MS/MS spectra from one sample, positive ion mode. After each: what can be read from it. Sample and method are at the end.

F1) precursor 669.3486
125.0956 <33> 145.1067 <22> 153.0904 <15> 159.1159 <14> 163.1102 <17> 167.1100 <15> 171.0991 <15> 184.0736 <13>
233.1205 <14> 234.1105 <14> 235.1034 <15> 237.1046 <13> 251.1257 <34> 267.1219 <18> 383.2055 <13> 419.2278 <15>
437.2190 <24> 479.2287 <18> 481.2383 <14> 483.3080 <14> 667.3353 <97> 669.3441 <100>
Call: C37H43F2N8O2+ fits the precursor and fragments; [M+H]+ of C37H42F2N8O2. Structure not assigned. Retention time: 5.0 min.

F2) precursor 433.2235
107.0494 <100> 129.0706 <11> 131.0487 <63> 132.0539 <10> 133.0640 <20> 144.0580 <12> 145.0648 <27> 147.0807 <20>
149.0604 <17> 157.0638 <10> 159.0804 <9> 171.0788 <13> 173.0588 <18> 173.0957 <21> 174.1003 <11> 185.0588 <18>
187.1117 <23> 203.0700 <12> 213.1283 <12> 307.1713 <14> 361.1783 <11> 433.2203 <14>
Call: The ion is C24H33O7+. Retention time: 3.8 min.

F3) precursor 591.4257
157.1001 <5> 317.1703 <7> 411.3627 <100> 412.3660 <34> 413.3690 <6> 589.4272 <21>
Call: C35H59O7+; most likely C35H58O7 as [M+H]+. No structure assigned. Retention time: 6.9 min.
Candidates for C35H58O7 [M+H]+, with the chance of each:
- CCC(CCC(C)C1CCC2C3C(=O)C=C4CC(OC5OC(CO)C(O)C(O)C5O)CCC4(C)C3CCC12C)C(C)C: 47%
- none of these: 53%

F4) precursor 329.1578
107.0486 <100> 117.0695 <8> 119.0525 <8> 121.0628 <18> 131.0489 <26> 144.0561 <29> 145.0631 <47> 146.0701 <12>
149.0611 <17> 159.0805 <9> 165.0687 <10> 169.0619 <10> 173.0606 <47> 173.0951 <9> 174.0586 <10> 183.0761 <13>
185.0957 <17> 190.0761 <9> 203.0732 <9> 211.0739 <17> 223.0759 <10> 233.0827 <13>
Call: C16H25O7+; most likely C16H24O7 as [M+H]+. No structure assigned. Retention time: 3.1 min.

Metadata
Study organism: Homo sapiens
Acquired on: maXis
Preparation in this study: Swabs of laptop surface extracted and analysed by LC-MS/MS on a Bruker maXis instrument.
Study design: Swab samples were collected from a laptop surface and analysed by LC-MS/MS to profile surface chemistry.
Run details: setting: laptop surface; material: laptop surface swab; reinjection: yes
Title: laptop v3
Keywords: Laptop
